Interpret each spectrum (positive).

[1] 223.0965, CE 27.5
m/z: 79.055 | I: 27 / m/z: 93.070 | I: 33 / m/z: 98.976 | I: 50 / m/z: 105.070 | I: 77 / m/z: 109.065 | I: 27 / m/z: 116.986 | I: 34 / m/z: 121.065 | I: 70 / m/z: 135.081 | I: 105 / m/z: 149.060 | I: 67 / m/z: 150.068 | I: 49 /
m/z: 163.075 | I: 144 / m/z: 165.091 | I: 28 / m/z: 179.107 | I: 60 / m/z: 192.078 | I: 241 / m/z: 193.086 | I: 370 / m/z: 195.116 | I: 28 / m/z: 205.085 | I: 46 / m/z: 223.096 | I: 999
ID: Ion formula C12H15O4+; adduct and structure open.
Annotated peaks: 79.055 = C6H7+; 93.070 = C7H9+; 105.070 = C8H9+; 109.065 = C7H9O+; 121.065 = C8H9O+; 135.081 = C9H11O+ loss of C3H4O3; 149.060 = C9H9O2+ loss of C3H6O2; 150.068 = C9H10O2+•; 163.075 = C10H11O2+ loss of C2H4O2; 165.091 = C10H13O2+ loss of C2H2O2; 179.107 = C11H15O2+ loss of CO2; 192.078 = C11H12O3+•; 193.086 = C11H13O3+ loss of CH2O; 223.096 = precursor

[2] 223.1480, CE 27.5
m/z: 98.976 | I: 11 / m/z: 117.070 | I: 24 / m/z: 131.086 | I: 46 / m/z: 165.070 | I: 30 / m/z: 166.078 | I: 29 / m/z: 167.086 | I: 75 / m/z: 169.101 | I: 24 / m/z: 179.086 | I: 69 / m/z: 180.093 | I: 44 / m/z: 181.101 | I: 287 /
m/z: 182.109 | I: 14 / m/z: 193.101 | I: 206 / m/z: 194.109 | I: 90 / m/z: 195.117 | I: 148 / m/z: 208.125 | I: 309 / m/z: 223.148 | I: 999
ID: Ion formula C17H19+; adduct and structure open.
Annotated peaks: 117.070 = C9H9+; 131.086 = C10H11+ loss of C7H8; 165.070 = C13H9+ loss of C4H10; 167.086 = C13H11+ loss of C4H8; 169.101 = C13H13+ loss of C4H6; 179.086 = C14H11+ loss of C3H8; 180.093 = C14H12+•; 181.101 = C14H13+ loss of C3H6; 193.101 = C15H13+ loss of C2H6; 194.109 = C15H14+•; 195.117 = C15H15+ loss of C2H4; 208.125 = C16H16+•; 223.148 = precursor

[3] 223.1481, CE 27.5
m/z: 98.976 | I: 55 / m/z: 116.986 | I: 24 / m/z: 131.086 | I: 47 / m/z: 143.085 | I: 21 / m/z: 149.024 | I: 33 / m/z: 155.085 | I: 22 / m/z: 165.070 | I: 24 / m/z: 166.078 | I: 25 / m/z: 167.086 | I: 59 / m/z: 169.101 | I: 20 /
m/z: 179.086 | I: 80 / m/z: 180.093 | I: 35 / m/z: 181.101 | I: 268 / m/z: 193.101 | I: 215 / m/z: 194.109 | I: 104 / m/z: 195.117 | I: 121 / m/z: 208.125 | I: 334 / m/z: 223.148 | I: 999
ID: Ion formula C17H19+; adduct and structure open.
Annotated peaks: 131.086 = C10H11+ loss of C7H8; 143.085 = C11H11+ loss of C6H8; 155.085 = C12H11+ loss of C5H8; 165.070 = C13H9+ loss of C4H10; 167.086 = C13H11+ loss of C4H8; 169.101 = C13H13+ loss of C4H6; 179.086 = C14H11+ loss of C3H8; 180.093 = C14H12+•; 181.101 = C14H13+ loss of C3H6; 193.101 = C15H13+ loss of C2H6; 194.109 = C15H14+•; 195.117 = C15H15+ loss of C2H4; 208.125 = C16H16+•; 223.148 = precursor

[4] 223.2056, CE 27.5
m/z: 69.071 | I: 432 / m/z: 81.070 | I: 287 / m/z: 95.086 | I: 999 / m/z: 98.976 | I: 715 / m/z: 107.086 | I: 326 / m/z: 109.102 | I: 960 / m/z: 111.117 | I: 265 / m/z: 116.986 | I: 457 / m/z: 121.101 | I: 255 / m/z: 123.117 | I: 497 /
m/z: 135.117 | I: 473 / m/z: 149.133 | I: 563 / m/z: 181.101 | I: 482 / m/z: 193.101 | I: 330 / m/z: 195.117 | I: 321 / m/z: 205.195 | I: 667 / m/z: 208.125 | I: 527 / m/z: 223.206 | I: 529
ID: Ion formula C15H27O+; adduct and structure open.
Structure candidates for C15H26O [M+H]+, most likely first: Bisabolol, CC(C)=CCCC(C)(O)C1CC=C(C)CC1 0.25; nerolidol, C=CC(C)(O)CCC=C(C)CCC=C(C)C 0.08; none of these 0.67
Annotated peaks: 69.071 = C5H9+; 81.070 = C6H9+; 95.086 = C7H11+; 107.086 = C8H11+; 109.102 = C8H13+; 111.117 = C8H15+; 121.101 = C9H13+; 123.117 = C9H15+; 135.117 = C10H15+ loss of C5H12O; 149.133 = C11H17+ loss of C4H10O; 205.195 = C15H25+ loss of H2O; 223.206 = precursor

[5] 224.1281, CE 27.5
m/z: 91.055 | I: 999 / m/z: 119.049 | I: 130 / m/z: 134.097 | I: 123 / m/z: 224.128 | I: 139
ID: Ion formula C12H18NO3+; adduct and structure open.
Annotated peaks: 91.055 = C7H7+; 119.049 = C8H7O+; 134.097 = C9H12N+ loss of C3H6O3; 224.128 = precursor

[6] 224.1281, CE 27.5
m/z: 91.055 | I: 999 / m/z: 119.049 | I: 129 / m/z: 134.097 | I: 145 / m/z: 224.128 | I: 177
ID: Ion formula C12H18NO3+; adduct and structure open.
Annotated peaks: 91.055 = C7H7+; 119.049 = C8H7O+; 134.097 = C9H12N+ loss of C3H6O3; 224.128 = precursor

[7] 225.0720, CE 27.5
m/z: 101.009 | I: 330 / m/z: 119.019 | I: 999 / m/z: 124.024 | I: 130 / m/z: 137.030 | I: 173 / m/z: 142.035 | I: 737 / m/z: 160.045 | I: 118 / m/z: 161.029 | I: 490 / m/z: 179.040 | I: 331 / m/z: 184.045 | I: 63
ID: No confident match or formula.

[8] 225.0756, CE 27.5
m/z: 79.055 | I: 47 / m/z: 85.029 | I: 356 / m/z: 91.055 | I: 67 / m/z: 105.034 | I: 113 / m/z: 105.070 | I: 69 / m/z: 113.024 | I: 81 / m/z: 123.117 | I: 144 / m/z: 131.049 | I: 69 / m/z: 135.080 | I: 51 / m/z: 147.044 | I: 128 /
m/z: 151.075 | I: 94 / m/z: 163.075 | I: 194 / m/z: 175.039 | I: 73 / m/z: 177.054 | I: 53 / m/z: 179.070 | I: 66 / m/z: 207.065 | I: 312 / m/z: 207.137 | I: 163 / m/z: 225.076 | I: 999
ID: Likely formula C11H12O5 ([M+H]+, ion C11H13O5+).
Structure candidates for C11H12O5 [M+H]+, most likely first: Multiforisin A, CC=Cc1oc(=O)c(CO)c(OC)c1C=O 0.27; Erinaceolactone F, COc1cc2c(c(O)c1CCO)COC2=O 0.13; none of these 0.60
Annotated peaks: 79.055 = C6H7+; 85.029 = C4H5O2+; 91.055 = C7H7+; 105.034 = C7H5O+; 105.070 = C8H9+; 113.024 = C5H5O3+; 131.049 = C9H7O+ loss of C2H6O4; 135.080 = C9H11O+ loss of C2H2O4; 147.044 = C9H7O2+ loss of C2H6O3; 151.075 = C9H11O2+ loss of C2H2O3; 163.075 = C10H11O2+ loss of CH2O3; 175.039 = C10H7O3+ loss of CH6O2; 177.054 = C10H9O3+ loss of CH4O2; 179.070 = C10H11O3+ loss of CH2O2; 207.065 = C11H11O4+ loss of H2O; 225.076 = precursor

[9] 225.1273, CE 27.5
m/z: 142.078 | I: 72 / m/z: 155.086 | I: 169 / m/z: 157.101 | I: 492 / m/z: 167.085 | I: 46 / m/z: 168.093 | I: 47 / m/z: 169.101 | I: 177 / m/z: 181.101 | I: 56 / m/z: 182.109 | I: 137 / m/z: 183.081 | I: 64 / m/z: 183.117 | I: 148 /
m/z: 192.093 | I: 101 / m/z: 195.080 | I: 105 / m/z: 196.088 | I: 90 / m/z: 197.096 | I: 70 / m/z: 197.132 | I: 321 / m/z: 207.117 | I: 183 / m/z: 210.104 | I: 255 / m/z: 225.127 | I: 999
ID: Ion formula C16H17O+; adduct and structure open.
Annotated peaks: 142.078 = C11H10+•; 155.086 = C12H11+ loss of C4H6O; 157.101 = C12H13+ loss of C4H4O; 167.085 = C13H11+ loss of C3H6O; 169.101 = C13H13+ loss of C3H4O; 181.101 = C14H13+ loss of C2H4O; 182.109 = C14H14+•; 183.081 = C13H11O+ loss of C3H6; 183.117 = C14H15+ loss of C2H2O; 192.093 = C15H12+•; 195.080 = C14H11O+ loss of C2H6; 196.088 = C14H12O+•; 197.096 = C14H13O+ loss of C2H4; 197.132 = C15H17+ loss of CO; 207.117 = C16H15+ loss of H2O; 210.104 = C15H14O+•; 225.127 = precursor

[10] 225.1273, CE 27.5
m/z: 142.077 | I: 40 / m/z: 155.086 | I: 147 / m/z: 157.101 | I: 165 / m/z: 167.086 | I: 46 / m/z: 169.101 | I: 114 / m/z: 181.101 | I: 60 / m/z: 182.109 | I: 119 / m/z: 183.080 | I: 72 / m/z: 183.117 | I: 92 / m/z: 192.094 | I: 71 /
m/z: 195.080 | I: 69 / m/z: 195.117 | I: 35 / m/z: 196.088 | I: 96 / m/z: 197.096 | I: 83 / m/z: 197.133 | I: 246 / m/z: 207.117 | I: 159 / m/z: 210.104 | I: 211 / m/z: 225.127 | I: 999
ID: Ion formula C16H17O+; adduct and structure open.
Annotated peaks: 142.077 = C11H10+•; 155.086 = C12H11+ loss of C4H6O; 157.101 = C12H13+ loss of C4H4O; 167.086 = C13H11+ loss of C3H6O; 169.101 = C13H13+ loss of C3H4O; 181.101 = C14H13+ loss of C2H4O; 182.109 = C14H14+•; 183.080 = C13H11O+ loss of C3H6; 183.117 = C14H15+ loss of C2H2O; 192.094 = C15H12+•; 195.080 = C14H11O+ loss of C2H6; 195.117 = C15H15+ loss of CH2O; 196.088 = C14H12O+•; 197.096 = C14H13O+ loss of C2H4; 197.133 = C15H17+ loss of CO; 207.117 = C16H15+ loss of H2O; 210.104 = C15H14O+•; 225.127 = precursor

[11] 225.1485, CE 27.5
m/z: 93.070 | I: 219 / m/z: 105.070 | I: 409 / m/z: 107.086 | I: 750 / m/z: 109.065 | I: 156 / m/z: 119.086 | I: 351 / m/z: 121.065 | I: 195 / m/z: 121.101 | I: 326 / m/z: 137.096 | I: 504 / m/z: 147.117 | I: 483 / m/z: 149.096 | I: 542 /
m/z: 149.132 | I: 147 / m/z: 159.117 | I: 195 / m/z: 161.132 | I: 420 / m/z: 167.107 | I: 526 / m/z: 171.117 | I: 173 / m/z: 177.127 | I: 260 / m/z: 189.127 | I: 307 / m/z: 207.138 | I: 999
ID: Likely formula C13H20O3 ([M+H]+, ion C13H21O3+).
Annotated peaks: 93.070 = C7H9+; 105.070 = C8H9+; 107.086 = C8H11+; 109.065 = C7H9O+; 119.086 = C9H11+; 121.065 = C8H9O+; 121.101 = C9H13+; 137.096 = C9H13O+ loss of C4H8O2; 147.117 = C11H15+ loss of C2H6O3; 149.096 = C10H13O+ loss of C3H8O2; 149.132 = C11H17+ loss of C2H4O3; 159.117 = C12H15+ loss of CH6O3; 161.132 = C12H17+ loss of CH2O2 + H2O; 167.107 = C10H15O2+ loss of C3H6O; 171.117 = C13H15+ loss of 3 H2O; 177.127 = C12H17O+ loss of CH4O2; 189.127 = C13H17O+ loss of 2 H2O; 207.138 = C13H19O2+ loss of H2O

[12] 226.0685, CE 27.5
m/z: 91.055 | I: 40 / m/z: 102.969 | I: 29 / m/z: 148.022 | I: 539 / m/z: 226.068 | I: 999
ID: Likely formula C14H11NS ([M+H]+, ion C14H12NS+).
Structure candidates for C14H11NS [M+H]+, most likely first: 2-benzyl-1,3-benzothiazole, c1ccc(Cc2nc3ccccc3s2)cc1 0.37; none of these 0.63
Annotated peaks: 91.055 = C7H7+; 148.022 = C8H6NS+ loss of C6H6; 226.068 = precursor

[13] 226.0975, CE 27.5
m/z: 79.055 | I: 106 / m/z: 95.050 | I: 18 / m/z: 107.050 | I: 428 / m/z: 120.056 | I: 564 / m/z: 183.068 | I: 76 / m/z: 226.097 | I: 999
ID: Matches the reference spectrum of Drometrizole. Formula C13H11N3O, ion [M+H]+, structure c1cc(C)cc(-n2nc3ccccc3n2)c1O.
Annotated peaks: 79.055 = C6H7+; 107.050 = C7H7O+; 120.056 = C6H6N3+; 183.068 = C12H9NO+•; 226.097 = precursor

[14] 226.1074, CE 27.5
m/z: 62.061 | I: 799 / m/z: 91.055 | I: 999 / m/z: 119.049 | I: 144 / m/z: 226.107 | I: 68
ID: Likely formula C11H15NO4 ([M+H]+, ion C11H16NO4+).
Annotated peaks: 62.061 = C2H8NO+; 91.055 = C7H7+; 119.049 = C8H7O+; 226.107 = precursor

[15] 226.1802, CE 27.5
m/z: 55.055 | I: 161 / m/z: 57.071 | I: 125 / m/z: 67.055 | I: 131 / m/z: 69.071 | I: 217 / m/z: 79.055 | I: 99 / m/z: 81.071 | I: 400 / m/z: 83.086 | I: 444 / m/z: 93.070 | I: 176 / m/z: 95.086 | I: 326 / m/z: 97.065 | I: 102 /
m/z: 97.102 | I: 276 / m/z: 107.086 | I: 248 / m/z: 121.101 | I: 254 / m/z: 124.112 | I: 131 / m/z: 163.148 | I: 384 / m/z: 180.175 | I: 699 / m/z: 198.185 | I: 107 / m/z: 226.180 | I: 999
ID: Ion formula C13H24NO2+; adduct and structure open.
Annotated peaks: 55.055 = C4H7+; 57.071 = C4H9+; 67.055 = C5H7+; 69.071 = C5H9+; 79.055 = C6H7+; 81.071 = C6H9+; 83.086 = C6H11+; 93.070 = C7H9+; 95.086 = C7H11+; 97.065 = C6H9O+; 97.102 = C7H13+; 107.086 = C8H11+; 121.101 = C9H13+; 124.112 = C8H14N+; 163.148 = C12H19+ loss of CH5NO2; 180.175 = C12H22N+ loss of CH2O2; 198.185 = C12H24NO+ loss of CO; 226.180 = precursor

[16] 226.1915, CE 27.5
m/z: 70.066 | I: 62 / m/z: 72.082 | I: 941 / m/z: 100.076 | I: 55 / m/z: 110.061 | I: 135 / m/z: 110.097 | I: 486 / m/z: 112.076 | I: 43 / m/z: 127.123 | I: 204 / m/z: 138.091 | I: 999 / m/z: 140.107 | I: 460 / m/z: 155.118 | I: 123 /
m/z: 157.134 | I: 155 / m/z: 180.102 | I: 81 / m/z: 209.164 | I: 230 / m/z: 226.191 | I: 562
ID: Likely formula C12H23N3O ([M+H]+, ion C12H24N3O+).
Structure candidates for C12H23N3O [M+H]+, most likely first: C#CCCC(=O)NCCCNCCCCN (in silico) 0.09; C#CCCC(=O)NCCCCNCCCN (in silico) 0.03; none of these 0.88
Annotated peaks: 70.066 = C4H8N+; 72.082 = C4H10N+; 100.076 = C5H10NO+; 110.061 = C6H8NO+; 110.097 = C7H12N+; 112.076 = C6H10NO+; 127.123 = C7H15N2+ loss of C5H9NO; 138.091 = C8H12NO+ loss of C4H12N2; 140.107 = C8H14NO+ loss of C4H10N2; 155.118 = C8H15N2O+ loss of C4H9N; 157.134 = C8H17N2O+ loss of C4H7N; 209.164 = C12H21N2O+ loss of NH3; 226.191 = precursor

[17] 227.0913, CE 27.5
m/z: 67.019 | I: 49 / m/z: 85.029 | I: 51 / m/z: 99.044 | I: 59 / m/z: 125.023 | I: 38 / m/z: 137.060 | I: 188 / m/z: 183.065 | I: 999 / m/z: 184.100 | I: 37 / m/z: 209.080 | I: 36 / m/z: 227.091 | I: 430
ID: Likely formula C11H14O5 ([M+H]+, ion C11H15O5+).
Structure candidates for C11H14O5 [M+H]+, most likely first: Cc1c(O)c2c(oc1=O)C(C)(O)C(C)OC2 0.20; pyrenocine B, COc1cc(=O)oc(C)c1C(=O)CC(C)O 0.07; Tolypocladone A, COc1cc(C=CC(O)C(C)O)oc(=O)c1 0.07; Isochlamydosporol, COc1cc(=O)oc2c1C(O)OC(C)C2C 0.07; none of these 0.59
Annotated peaks: 67.019 = C4H3O+; 85.029 = C4H5O2+; 99.044 = C5H7O2+; 137.060 = C8H9O2+ loss of C3H6O3; 183.065 = C9H11O4+ loss of C2H4O; 227.091 = precursor

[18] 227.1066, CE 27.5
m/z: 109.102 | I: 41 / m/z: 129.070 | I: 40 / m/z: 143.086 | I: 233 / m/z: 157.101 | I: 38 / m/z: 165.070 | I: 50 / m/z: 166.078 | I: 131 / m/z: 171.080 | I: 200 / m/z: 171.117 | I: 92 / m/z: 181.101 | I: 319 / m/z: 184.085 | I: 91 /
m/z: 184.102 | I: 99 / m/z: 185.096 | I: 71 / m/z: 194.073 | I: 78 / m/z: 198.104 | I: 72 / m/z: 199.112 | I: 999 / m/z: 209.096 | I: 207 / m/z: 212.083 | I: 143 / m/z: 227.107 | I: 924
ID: Ion formula C15H15O2+; adduct and structure open.
Annotated peaks: 129.070 = C10H9+ loss of C5H6O2; 143.086 = C11H11+ loss of C4H4O2; 165.070 = C13H9+ loss of C2H6O2; 166.078 = C13H10+•; 171.080 = C12H11O+ loss of C3H4O; 171.117 = C13H15+ loss of C2O2; 181.101 = C14H13+ loss of CH2O2; 185.096 = C13H13O+ loss of C2H2O; 199.112 = C14H15O+ loss of CO; 209.096 = C15H13O+ loss of H2O; 212.083 = C14H12O2+•; 227.107 = precursor

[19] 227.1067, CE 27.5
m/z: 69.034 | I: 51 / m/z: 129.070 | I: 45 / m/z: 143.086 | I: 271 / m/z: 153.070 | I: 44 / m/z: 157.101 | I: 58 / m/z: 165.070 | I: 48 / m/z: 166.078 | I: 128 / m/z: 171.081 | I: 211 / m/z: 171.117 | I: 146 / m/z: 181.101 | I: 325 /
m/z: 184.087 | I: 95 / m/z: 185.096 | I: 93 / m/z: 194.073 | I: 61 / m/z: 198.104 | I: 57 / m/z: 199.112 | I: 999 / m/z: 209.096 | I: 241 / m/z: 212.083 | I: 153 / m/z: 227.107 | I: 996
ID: Ion formula C15H15O2+; adduct and structure open.
Annotated peaks: 69.034 = C4H5O+; 129.070 = C10H9+ loss of C5H6O2; 143.086 = C11H11+ loss of C4H4O2; 153.070 = C12H9+ loss of C3H6O2; 157.101 = C12H13+ loss of C3H2O2; 165.070 = C13H9+ loss of C2H6O2; 166.078 = C13H10+•; 171.081 = C12H11O+ loss of C3H4O; 171.117 = C13H15+ loss of C2O2; 181.101 = C14H13+ loss of CH2O2; 185.096 = C13H13O+ loss of C2H2O; 199.112 = C14H15O+ loss of CO; 209.096 = C15H13O+ loss of H2O; 212.083 = C14H12O2+•; 227.107 = precursor

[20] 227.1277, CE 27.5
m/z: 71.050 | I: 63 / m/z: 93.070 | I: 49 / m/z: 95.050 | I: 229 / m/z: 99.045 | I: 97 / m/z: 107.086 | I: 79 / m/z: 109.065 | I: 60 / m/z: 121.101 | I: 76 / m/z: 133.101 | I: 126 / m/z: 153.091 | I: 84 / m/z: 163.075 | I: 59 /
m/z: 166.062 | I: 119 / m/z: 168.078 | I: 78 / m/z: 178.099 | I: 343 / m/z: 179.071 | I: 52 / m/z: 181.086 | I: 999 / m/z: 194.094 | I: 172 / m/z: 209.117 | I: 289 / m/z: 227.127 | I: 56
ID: Likely formula C12H18O4 ([M+H]+, ion C12H19O4+).
Structure candidates for C12H18O4 [M+H]+, most likely first: 3-(3,4,5-trimethoxyphenyl)propan-1-ol, COc1cc(CCCO)cc(OC)c1OC 0.31; none of these 0.69
Annotated peaks: 71.050 = C4H7O+; 93.070 = C7H9+; 95.050 = C6H7O+; 99.045 = C5H7O2+; 107.086 = C8H11+; 109.065 = C7H9O+; 121.101 = C9H13+; 133.101 = C10H13+ loss of C2H6O4; 153.091 = C9H13O2+ loss of C3H6O2; 163.075 = C10H11O2+ loss of C2H8O2; 166.062 = C9H10O3+•; 178.099 = C11H14O2+•; 179.071 = C10H11O3+ loss of C2H8O; 181.086 = C10H13O3+ loss of C2H6O; 194.094 = C11H14O3+•; 209.117 = C12H17O3+ loss of H2O; 227.127 = precursor

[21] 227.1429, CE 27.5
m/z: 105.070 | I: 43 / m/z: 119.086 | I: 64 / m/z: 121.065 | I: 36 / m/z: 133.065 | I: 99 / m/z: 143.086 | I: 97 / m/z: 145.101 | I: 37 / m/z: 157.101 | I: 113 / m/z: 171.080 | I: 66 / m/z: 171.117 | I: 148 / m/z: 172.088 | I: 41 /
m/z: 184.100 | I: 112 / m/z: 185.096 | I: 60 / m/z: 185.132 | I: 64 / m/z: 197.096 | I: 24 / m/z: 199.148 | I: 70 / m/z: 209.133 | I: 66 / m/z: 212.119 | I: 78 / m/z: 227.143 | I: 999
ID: Ion formula C16H19O+; adduct and structure open.
Annotated peaks: 105.070 = C8H9+; 119.086 = C9H11+; 121.065 = C8H9O+; 133.065 = C9H9O+ loss of C7H10; 143.086 = C11H11+ loss of C5H8O; 145.101 = C11H13+ loss of C5H6O; 157.101 = C12H13+ loss of C4H6O; 171.080 = C12H11O+ loss of C4H8; 171.117 = C13H15+ loss of C3H4O; 172.088 = C12H12O+•; 185.096 = C13H13O+ loss of C3H6; 185.132 = C14H17+ loss of C2H2O; 197.096 = C14H13O+ loss of C2H6; 199.148 = C15H19+ loss of CO; 209.133 = C16H17+ loss of H2O; 212.119 = C15H16O+•; 227.143 = precursor

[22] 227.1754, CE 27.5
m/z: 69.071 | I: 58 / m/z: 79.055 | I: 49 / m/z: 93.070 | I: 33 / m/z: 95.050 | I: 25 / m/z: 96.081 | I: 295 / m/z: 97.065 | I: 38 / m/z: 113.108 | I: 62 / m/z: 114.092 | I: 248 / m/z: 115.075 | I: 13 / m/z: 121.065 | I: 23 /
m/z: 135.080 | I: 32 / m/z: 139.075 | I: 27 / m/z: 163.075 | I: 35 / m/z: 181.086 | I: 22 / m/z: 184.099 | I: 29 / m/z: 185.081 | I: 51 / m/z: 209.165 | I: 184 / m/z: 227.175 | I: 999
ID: Ion formula C12H23N2O2+; adduct and structure open.
Annotated peaks: 69.071 = C5H9+; 79.055 = C6H7+; 93.070 = C7H9+; 95.050 = C6H7O+; 96.081 = C6H10N+; 97.065 = C6H9O+; 113.108 = C6H13N2+; 114.092 = C6H12NO+; 115.075 = C6H11O2+; 121.065 = C8H9O+; 135.080 = C9H11O+ loss of C3H12N2O; 139.075 = C8H11O2+ loss of C4H12N2; 209.165 = C12H21N2O+ loss of H2O; 227.175 = precursor

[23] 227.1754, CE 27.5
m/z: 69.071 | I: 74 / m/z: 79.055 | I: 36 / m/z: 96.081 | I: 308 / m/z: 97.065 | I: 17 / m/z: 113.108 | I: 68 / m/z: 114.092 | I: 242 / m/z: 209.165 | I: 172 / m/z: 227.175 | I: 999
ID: Ion formula C12H23N2O2+; adduct and structure open.
Annotated peaks: 69.071 = C5H9+; 79.055 = C6H7+; 96.081 = C6H10N+; 97.065 = C6H9O+; 113.108 = C6H13N2+; 114.092 = C6H12NO+; 209.165 = C12H21N2O+ loss of H2O; 227.175 = precursor

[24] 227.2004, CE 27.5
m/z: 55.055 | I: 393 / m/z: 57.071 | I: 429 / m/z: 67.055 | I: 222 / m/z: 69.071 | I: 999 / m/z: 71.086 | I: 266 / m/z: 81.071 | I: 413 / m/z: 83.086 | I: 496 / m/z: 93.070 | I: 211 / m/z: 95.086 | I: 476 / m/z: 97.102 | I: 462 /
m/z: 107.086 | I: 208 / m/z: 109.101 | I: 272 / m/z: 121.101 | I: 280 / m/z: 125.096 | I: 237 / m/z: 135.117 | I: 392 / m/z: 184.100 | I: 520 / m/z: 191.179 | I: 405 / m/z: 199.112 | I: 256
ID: Ion formula C14H27O2+; adduct and structure open.
Annotated peaks: 55.055 = C4H7+; 57.071 = C4H9+; 67.055 = C5H7+; 69.071 = C5H9+; 71.086 = C5H11+; 81.071 = C6H9+; 83.086 = C6H11+; 93.070 = C7H9+; 95.086 = C7H11+; 97.102 = C7H13+; 107.086 = C8H11+; 109.101 = C8H13+; 121.101 = C9H13+; 125.096 = C8H13O+; 191.179 = C14H23+ loss of 2 H2O

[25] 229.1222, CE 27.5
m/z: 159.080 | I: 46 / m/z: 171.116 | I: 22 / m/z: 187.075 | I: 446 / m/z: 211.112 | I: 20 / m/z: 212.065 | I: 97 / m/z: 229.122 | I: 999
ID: Ion formula C15H17O2+; adduct and structure open.
Annotated peaks: 159.080 = C11H11O+ loss of C4H6O; 171.116 = C13H15+ loss of C2H2O2; 187.075 = C12H11O2+ loss of C3H6; 211.112 = C15H15O+ loss of H2O; 229.122 = precursor

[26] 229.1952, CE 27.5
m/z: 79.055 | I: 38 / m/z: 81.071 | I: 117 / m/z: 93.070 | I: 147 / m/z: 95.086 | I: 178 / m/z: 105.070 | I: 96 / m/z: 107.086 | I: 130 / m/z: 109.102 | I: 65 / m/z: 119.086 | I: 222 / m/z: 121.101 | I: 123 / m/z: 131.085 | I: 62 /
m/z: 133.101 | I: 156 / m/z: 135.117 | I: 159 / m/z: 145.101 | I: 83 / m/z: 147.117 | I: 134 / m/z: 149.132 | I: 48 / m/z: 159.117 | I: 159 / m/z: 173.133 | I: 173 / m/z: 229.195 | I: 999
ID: Ion formula C17H25+; adduct and structure open.
Annotated peaks: 79.055 = C6H7+; 81.071 = C6H9+; 93.070 = C7H9+; 95.086 = C7H11+; 105.070 = C8H9+; 107.086 = C8H11+; 109.102 = C8H13+; 119.086 = C9H11+; 121.101 = C9H13+; 131.085 = C10H11+ loss of C7H14; 133.101 = C10H13+ loss of C7H12; 135.117 = C10H15+ loss of C7H10; 145.101 = C11H13+ loss of C6H12; 147.117 = C11H15+ loss of C6H10; 149.132 = C11H17+ loss of C6H8; 159.117 = C12H15+ loss of C5H10; 173.133 = C13H17+ loss of C4H8; 229.195 = precursor

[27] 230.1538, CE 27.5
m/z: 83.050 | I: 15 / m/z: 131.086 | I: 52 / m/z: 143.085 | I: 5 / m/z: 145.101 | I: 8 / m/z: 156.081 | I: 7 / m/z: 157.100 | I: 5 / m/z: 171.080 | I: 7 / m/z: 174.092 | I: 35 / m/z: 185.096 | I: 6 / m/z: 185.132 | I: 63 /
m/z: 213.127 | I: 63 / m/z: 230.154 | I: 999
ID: Ion formula C15H20NO+; adduct and structure open.
Structure candidates for C15H19NO [M+H]+, most likely first: 3,3-dimethyl-2,4,6,7,8,9-hexahydrobenzo[g]isoquinolin-1-one, CC1(C)Cc2cc3c(cc2C(=O)N1)CCCC3 0.07; CC1(C(=O)NC2CCCc3ccccc32)CC1 (in silico) 0.06; CC1C(=O)NCc2cc3c(cc21)CCCCC3 0.03; none of these 0.84
Annotated peaks: 83.050 = C5H7O+; 131.086 = C10H11+ loss of C5H9NO; 143.085 = C11H11+ loss of C4H9NO; 145.101 = C11H13+ loss of C4H7NO; 156.081 = C11H10N+ loss of C4H10O; 171.080 = C12H11O+ loss of C3H9N; 174.092 = C11H12NO+ loss of C4H8; 185.096 = C13H13O+ loss of C2H7N; 185.132 = C14H17+ loss of CH3NO; 213.127 = C15H17O+ loss of NH3; 230.154 = precursor

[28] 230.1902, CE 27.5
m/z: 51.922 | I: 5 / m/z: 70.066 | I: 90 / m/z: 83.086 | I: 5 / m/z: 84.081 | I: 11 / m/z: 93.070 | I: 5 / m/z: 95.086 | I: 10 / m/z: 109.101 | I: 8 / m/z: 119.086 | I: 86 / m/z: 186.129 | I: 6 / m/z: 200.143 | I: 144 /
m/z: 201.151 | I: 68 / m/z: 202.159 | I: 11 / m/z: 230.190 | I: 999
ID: Ion formula C16H24N+; adduct and structure open.
Annotated peaks: 70.066 = C4H8N+; 84.081 = C5H10N+; 95.086 = C7H11+; 109.101 = C8H13+; 119.086 = C9H11+; 186.129 = C13H16N+ loss of C3H8; 200.143 = C14H18N+ loss of C2H6; 201.151 = C14H19N+•; 202.159 = C14H20N+ loss of C2H4; 230.190 = precursor

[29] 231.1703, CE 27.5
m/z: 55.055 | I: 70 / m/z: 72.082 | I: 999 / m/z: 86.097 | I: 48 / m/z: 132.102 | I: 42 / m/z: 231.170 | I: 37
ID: Likely formula C11H22N2O3 ([M+H]+, ion C11H23N2O3+). Class: Carboxylic acids and derivatives.
Structure candidates for C11H22N2O3 [M+H]+, most likely first: Valylleucine, CC(C)CC(NC(=O)C(N)C(C)C)C(=O)O 0.08; ValylIsoleucine, CCC(C)C(NC(=O)C(N)C(C)C)C(=O)O 0.05; none of these 0.87
Annotated peaks: 55.055 = C4H7+; 72.082 = C4H10N+; 86.097 = C5H12N+; 132.102 = C6H14NO2+ loss of C5H9NO; 231.170 = precursor

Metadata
Organism listed for the study: Taxus wallichiana var. chinensis
Mass spectrometer: Q Exactive
Project: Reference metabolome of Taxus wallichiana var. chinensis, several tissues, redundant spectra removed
